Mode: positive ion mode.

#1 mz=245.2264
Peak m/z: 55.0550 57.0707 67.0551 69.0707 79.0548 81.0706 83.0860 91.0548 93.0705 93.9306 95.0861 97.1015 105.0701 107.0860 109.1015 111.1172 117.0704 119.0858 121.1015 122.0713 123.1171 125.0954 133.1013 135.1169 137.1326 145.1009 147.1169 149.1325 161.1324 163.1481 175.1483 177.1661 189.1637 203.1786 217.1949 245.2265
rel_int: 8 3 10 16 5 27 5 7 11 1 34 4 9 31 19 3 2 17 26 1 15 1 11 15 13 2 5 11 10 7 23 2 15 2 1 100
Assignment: Ion formula C18H29+; adduct and structure open. Energy setting: 27.5.
Assigned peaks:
  55.0550 C4H7+
  57.0707 C4H9+
  67.0551 C5H7+
  69.0707 C5H9+
  79.0548 C6H7+
  81.0706 C6H9+
  83.0860 C6H11+
  91.0548 C7H7+
  93.0705 C7H9+
  95.0861 C7H11+
  97.1015 C7H13+
  105.0701 C8H9+
  107.0860 C8H11+
  109.1015 C8H13+
  111.1172 C8H15+
  117.0704 C9H9+
  119.0858 C9H11+
  121.1015 C9H13+
  123.1171 C9H15+
  133.1013 C10H13+
  135.1169 C10H15+
  137.1326 C10H17+
  145.1009 C11H13+
  147.1169 C11H15+ (C7H14 lost)
  149.1325 C11H17+ (C7H12 lost)
  161.1324 C12H17+ (C6H12 lost)
  163.1481 C12H19+ (C6H10 lost)
  175.1483 C13H19+ (C5H10 lost)
  189.1637 C14H21+ (C4H8 lost)
  217.1949 C16H25+ (C2H4 lost)
  245.2265 precursor

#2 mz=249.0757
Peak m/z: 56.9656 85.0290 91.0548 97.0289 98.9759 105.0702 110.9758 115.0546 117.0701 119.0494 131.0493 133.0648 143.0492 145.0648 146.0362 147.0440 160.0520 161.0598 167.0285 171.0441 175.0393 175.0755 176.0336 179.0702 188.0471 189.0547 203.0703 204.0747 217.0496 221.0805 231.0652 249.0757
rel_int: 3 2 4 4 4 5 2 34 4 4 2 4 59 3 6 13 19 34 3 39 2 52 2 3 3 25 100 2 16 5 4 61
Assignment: Ion formula C13H13O5+; adduct and structure open. Energy setting: 27.5.
Assigned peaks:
  97.0289 C5H5O2+
  105.0702 C8H9+
  115.0546 C9H7+
  117.0701 C9H9+
  119.0494 C8H7O+
  143.0492 C10H7O+
  147.0440 C9H7O2+
  160.0520 C10H8O2+•
  161.0598 C10H9O2+ (C3H4O3 lost)
  171.0441 C11H7O2+ (C2H6O3 lost)
  175.0755 C11H11O2+ (C2H2O3 lost)
  189.0547 C11H9O3+ (C2H4O2 lost)
  203.0703 C12H11O3+ (CH2O2 lost)
  217.0496 C12H9O4+ (CH4O lost)
  221.0805 C12H13O4+ (CO lost)
  231.0652 C13H11O4+ (H2O lost)
  249.0757 precursor

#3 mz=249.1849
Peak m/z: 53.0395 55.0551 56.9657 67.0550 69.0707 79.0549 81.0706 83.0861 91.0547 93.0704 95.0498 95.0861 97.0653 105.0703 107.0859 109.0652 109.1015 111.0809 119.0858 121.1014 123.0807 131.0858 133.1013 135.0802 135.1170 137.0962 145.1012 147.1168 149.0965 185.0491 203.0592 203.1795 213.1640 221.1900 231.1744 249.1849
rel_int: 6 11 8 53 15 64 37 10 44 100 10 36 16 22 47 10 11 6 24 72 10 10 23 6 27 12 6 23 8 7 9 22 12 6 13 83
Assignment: Ion formula C16H25O2+; adduct and structure open. Energy setting: 27.5.
Assigned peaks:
  53.0395 C4H5+
  55.0551 C4H7+
  67.0550 C5H7+
  69.0707 C5H9+
  79.0549 C6H7+
  81.0706 C6H9+
  83.0861 C6H11+
  91.0547 C7H7+
  93.0704 C7H9+
  95.0498 C6H7O+
  95.0861 C7H11+
  97.0653 C6H9O+
  105.0703 C8H9+
  107.0859 C8H11+
  109.0652 C7H9O+
  109.1015 C8H13+
  111.0809 C7H11O+
  119.0858 C9H11+
  121.1014 C9H13+
  123.0807 C8H11O+
  131.0858 C10H11+
  133.1013 C10H13+
  135.0802 C9H11O+
  135.1170 C10H15+
  137.0962 C9H13O+
  145.1012 C11H13+
  147.1168 C11H15+
  149.0965 C10H13O+
  203.1795 C15H23+ (CH2O2 lost)
  213.1640 C16H21+ (2 H2O lost)
  221.1900 C15H25O+ (CO lost)
  231.1744 C16H23O+ (H2O lost)
  249.1849 precursor

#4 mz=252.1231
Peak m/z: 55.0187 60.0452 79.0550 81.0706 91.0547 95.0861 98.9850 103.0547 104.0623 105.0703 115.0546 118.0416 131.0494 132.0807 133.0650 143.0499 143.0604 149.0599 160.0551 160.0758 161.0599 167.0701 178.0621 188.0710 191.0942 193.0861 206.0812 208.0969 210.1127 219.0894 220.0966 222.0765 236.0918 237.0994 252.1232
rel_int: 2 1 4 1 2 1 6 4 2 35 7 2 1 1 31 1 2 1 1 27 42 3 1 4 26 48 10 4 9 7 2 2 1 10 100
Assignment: Ion formula C13H18NO4+; adduct and structure open. Energy setting: 27.5.
Assigned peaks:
  79.0550 C6H7+
  91.0547 C7H7+
  103.0547 C8H7+
  105.0703 C8H9+
  115.0546 C9H7+
  133.0650 C9H9O+
  160.0758 C10H10NO+ (C3H8O3 lost)
  161.0599 C10H9O2+ (C3H9NO2 lost)
  167.0701 C9H11O3+ (C4H7NO lost)
  188.0710 C11H10NO2+ (C2H8O2 lost)
  191.0942 C11H13NO2+•
  193.0861 C11H13O3+ (C2H5NO lost)
  206.0812 C11H12NO3+ (C2H6O lost)
  208.0969 C11H14NO3+ (C2H4O lost)
  210.1127 C11H16NO3+ (C2H2O lost)
  219.0894 C12H13NO3+•
  220.0966 C12H14NO3+ (CH4O lost)
  222.0765 C11H12NO4+ (C2H6 lost)
  237.0994 C12H15NO4+•
  252.1232 precursor

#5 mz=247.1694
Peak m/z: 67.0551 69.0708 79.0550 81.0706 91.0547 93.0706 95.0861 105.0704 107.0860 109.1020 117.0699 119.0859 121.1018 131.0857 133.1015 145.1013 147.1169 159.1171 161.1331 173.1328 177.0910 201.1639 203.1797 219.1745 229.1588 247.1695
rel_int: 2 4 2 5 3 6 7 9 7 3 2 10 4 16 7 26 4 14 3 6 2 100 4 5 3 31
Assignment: Likely formula C16H22O2 ([M+H]+, ion C16H23O2+). Energy setting: 27.5.
Assigned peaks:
  81.0706 C6H9+
  93.0706 C7H9+
  95.0861 C7H11+
  105.0704 C8H9+
  107.0860 C8H11+
  119.0859 C9H11+
  131.0857 C10H11+
  133.1015 C10H13+
  145.1013 C11H13+
  159.1171 C12H15+ (C4H8O2 lost)
  173.1328 C13H17+ (C3H6O2 lost)
  201.1639 C15H21+ (CH2O2 lost)
  219.1745 C15H23O+ (CO lost)
  247.1695 precursor

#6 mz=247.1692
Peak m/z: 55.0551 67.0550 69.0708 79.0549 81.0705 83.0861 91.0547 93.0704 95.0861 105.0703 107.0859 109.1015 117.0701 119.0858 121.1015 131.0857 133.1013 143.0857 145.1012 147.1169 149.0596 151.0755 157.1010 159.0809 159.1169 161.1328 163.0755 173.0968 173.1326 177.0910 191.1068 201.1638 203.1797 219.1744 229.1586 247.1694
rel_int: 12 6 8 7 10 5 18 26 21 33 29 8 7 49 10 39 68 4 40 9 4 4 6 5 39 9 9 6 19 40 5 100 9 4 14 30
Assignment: Likely formula C16H22O2 ([M+H]+, ion C16H23O2+). Energy setting: 27.5.
Assigned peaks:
  55.0551 C4H7+
  67.0550 C5H7+
  69.0708 C5H9+
  79.0549 C6H7+
  81.0705 C6H9+
  83.0861 C6H11+
  91.0547 C7H7+
  93.0704 C7H9+
  95.0861 C7H11+
  105.0703 C8H9+
  107.0859 C8H11+
  109.1015 C8H13+
  117.0701 C9H9+
  119.0858 C9H11+
  121.1015 C9H13+
  131.0857 C10H11+
  133.1013 C10H13+
  145.1012 C11H13+
  147.1169 C11H15+
  151.0755 C9H11O2+ (C7H12 lost)
  157.1010 C12H13+ (C4H10O2 lost)
  159.0809 C11H11O+ (C5H12O lost)
  159.1169 C12H15+ (C4H8O2 lost)
  161.1328 C12H17+ (C4H6O2 lost)
  163.0755 C10H11O2+ (C6H12 lost)
  173.0968 C12H13O+ (C4H10O lost)
  173.1326 C13H17+ (C3H6O2 lost)
  177.0910 C11H13O2+ (C5H10 lost)
  191.1068 C12H15O2+ (C4H8 lost)
  201.1638 C15H21+ (CH2O2 lost)
  203.1797 C15H23+ (CO2 lost)
  219.1744 C15H23O+ (CO lost)
  229.1586 C16H21O+ (H2O lost)
  247.1694 precursor

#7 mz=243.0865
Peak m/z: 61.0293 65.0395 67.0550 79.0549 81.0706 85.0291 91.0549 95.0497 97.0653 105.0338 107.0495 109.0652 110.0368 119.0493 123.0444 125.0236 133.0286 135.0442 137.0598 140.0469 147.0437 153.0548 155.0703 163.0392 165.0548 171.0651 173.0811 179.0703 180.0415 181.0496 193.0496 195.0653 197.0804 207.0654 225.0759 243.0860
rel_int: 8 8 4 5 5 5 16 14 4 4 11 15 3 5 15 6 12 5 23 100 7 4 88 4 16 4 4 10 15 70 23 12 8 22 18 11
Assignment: Likely formula C11H14O6 ([M+H]+, ion C11H15O6+). Energy setting: 27.5.
Chance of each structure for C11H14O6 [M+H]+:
  2,3-dihydroxy-1-(4-hydroxy-3,5-dimethoxyphenyl)propan-1-one, COc1cc(C(=O)C(O)CO)cc(OC)c1O: 48%
  methyl 2-hydroxy-2-(4-hydroxy-3,5-dimethoxyphenyl)acetate, COC(=O)C(O)c1cc(OC)c(O)c(OC)c1: 4%
  something else: 48%
Assigned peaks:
  61.0293 C2H5O2+
  65.0395 C5H5+
  67.0550 C5H7+
  79.0549 C6H7+
  81.0706 C6H9+
  85.0291 C4H5O2+
  91.0549 C7H7+
  95.0497 C6H7O+
  105.0338 C7H5O+
  107.0495 C7H7O+
  109.0652 C7H9O+
  119.0493 C8H7O+
  123.0444 C7H7O2+
  125.0236 C6H5O3+
  133.0286 C8H5O2+
  135.0442 C8H7O2+
  137.0598 C8H9O2+
  140.0469 C7H8O3+•
  147.0437 C9H7O2+ (C2H8O4 lost)
  155.0703 C8H11O3+ (C3H4O3 lost)
  163.0392 C9H7O3+ (C2H8O3 lost)
  165.0548 C9H9O3+ (C2H6O3 lost)
  171.0651 C8H11O4+ (C3H4O2 lost)
  173.0811 C8H13O4+ (C3H2O2 lost)
  179.0703 C10H11O3+ (CH2O2 + H2O lost)
  180.0415 C9H8O4+•
  181.0496 C9H9O4+ (C2H6O2 lost)
  193.0496 C10H9O4+ (CH6O2 lost)
  195.0653 C10H11O4+ (CH4O2 lost)
  197.0804 C10H13O4+ (CH2O2 lost)
  207.0654 C11H11O4+ (2 H2O lost)
  225.0759 C11H13O5+ (H2O lost)
  243.0860 precursor

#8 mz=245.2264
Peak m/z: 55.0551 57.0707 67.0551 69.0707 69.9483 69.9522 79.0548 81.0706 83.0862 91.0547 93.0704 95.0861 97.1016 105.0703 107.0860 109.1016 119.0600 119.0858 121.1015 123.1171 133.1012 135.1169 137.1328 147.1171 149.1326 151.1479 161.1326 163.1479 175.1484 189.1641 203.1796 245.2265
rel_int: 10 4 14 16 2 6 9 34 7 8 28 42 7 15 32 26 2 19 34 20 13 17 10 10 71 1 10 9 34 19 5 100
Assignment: Ion formula C18H29+; adduct and structure open. Energy setting: 27.5.
Assigned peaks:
  55.0551 C4H7+
  57.0707 C4H9+
  67.0551 C5H7+
  69.0707 C5H9+
  79.0548 C6H7+
  81.0706 C6H9+
  83.0862 C6H11+
  91.0547 C7H7+
  93.0704 C7H9+
  95.0861 C7H11+
  97.1016 C7H13+
  105.0703 C8H9+
  107.0860 C8H11+
  109.1016 C8H13+
  119.0858 C9H11+
  121.1015 C9H13+
  123.1171 C9H15+
  133.1012 C10H13+
  135.1169 C10H15+
  137.1328 C10H17+
  147.1171 C11H15+ (C7H14 lost)
  149.1326 C11H17+ (C7H12 lost)
  161.1326 C12H17+ (C6H12 lost)
  163.1479 C12H19+ (C6H10 lost)
  175.1484 C13H19+ (C5H10 lost)
  189.1641 C14H21+ (C4H8 lost)
  203.1796 C15H23+ (C3H6 lost)
  245.2265 precursor

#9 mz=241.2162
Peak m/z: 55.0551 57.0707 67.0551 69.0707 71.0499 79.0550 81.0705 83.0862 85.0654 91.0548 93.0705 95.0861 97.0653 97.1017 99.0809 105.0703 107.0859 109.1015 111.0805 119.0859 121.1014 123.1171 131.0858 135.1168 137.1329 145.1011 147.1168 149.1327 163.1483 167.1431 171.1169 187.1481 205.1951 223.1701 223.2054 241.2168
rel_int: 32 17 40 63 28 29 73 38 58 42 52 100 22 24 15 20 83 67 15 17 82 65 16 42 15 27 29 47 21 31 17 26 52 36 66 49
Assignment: Likely formula C15H28O2 ([M+H]+, ion C15H29O2+). Energy setting: 27.5.
Assigned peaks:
  55.0551 C4H7+
  57.0707 C4H9+
  67.0551 C5H7+
  69.0707 C5H9+
  71.0499 C4H7O+
  79.0550 C6H7+
  81.0705 C6H9+
  83.0862 C6H11+
  85.0654 C5H9O+
  91.0548 C7H7+
  93.0705 C7H9+
  95.0861 C7H11+
  97.0653 C6H9O+
  97.1017 C7H13+
  99.0809 C6H11O+
  105.0703 C8H9+
  107.0859 C8H11+
  109.1015 C8H13+
  111.0805 C7H11O+
  119.0859 C9H11+
  121.1014 C9H13+
  123.1171 C9H15+
  137.1329 C10H17+
  163.1483 C12H19+ (C3H10O2 lost)
  167.1431 C11H19O+ (C4H10O lost)
  205.1951 C15H25+ (2 H2O lost)
  223.2054 C15H27O+ (H2O lost)
  241.2168 precursor

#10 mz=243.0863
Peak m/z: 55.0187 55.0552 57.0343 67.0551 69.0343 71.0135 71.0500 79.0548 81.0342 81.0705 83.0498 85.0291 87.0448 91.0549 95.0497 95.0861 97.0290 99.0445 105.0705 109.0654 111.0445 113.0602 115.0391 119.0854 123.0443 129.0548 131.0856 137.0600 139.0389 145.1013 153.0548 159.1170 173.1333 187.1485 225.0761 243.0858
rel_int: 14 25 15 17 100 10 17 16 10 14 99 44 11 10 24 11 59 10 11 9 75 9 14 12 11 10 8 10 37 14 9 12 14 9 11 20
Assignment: Ion formula C11H15O6+; adduct and structure open. Energy setting: 27.5.
Assigned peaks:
  55.0187 C3H3O+
  55.0552 C4H7+
  57.0343 C3H5O+
  67.0551 C5H7+
  69.0343 C4H5O+
  71.0135 C3H3O2+
  71.0500 C4H7O+
  79.0548 C6H7+
  81.0342 C5H5O+
  81.0705 C6H9+
  83.0498 C5H7O+
  85.0291 C4H5O2+
  87.0448 C4H7O2+
  91.0549 C7H7+
  95.0497 C6H7O+
  95.0861 C7H11+
  97.0290 C5H5O2+
  99.0445 C5H7O2+
  105.0705 C8H9+
  109.0654 C7H9O+
  111.0445 C6H7O2+
  113.0602 C6H9O2+
  115.0391 C5H7O3+
  119.0854 C9H11+
  123.0443 C7H7O2+
  129.0548 C6H9O3+
  131.0856 C10H11+
  137.0600 C8H9O2+
  139.0389 C7H7O3+
  153.0548 C8H9O3+ (C3H6O3 lost)
  225.0761 C11H13O5+ (H2O lost)
  243.0858 precursor

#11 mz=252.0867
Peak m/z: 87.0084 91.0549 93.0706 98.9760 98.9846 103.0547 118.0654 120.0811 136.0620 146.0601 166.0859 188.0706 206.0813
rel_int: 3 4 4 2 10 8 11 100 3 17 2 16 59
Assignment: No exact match. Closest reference: N-lactoyl-phenylalanine, CC(O)C(=O)NC(Cc1ccccc1)C(=O)O ([M+H]+ 238.1074), shifted by +13.9793 (+O -H2). 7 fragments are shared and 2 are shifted. Formula C12H13NO5, [M+H]+. Reads as CH2 oxidized to a carbonyl. Treat the relationship as a lead only. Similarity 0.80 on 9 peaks. Energy setting: 27.5.
Assigned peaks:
  91.0549 C7H7+
  93.0706 C7H9+
  103.0547 C8H7+
  120.0811 C8H10N+
  166.0859 C9H12NO2+ (C3H2O3 lost)
  206.0813 C11H12NO3+ (CH2O2 lost)

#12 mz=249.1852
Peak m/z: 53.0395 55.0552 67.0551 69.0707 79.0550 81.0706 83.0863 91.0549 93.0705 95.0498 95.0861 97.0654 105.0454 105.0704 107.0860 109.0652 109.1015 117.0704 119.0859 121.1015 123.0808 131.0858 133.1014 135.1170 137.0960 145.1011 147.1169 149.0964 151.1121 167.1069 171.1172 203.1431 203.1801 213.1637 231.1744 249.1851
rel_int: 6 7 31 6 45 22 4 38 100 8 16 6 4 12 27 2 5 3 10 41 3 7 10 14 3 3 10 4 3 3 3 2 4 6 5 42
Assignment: Ion formula C16H25O2+; adduct and structure open. Energy setting: 27.5.
Assigned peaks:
  53.0395 C4H5+
  55.0552 C4H7+
  67.0551 C5H7+
  69.0707 C5H9+
  79.0550 C6H7+
  81.0706 C6H9+
  91.0549 C7H7+
  93.0705 C7H9+
  95.0498 C6H7O+
  95.0861 C7H11+
  97.0654 C6H9O+
  105.0704 C8H9+
  107.0860 C8H11+
  109.1015 C8H13+
  119.0859 C9H11+
  121.1015 C9H13+
  131.0858 C10H11+
  133.1014 C10H13+
  135.1170 C10H15+
  147.1169 C11H15+
  149.0964 C10H13O+
  203.1801 C15H23+ (CH2O2 lost)
  213.1637 C16H21+ (2 H2O lost)
  231.1744 C16H23O+ (H2O lost)
  249.1851 precursor

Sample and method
Source given for the study: Ilex latifolia
Instrument: Q Exactive
Title: Reference metabolome of Ilex latifolia, several tissues, redundant spectra removed
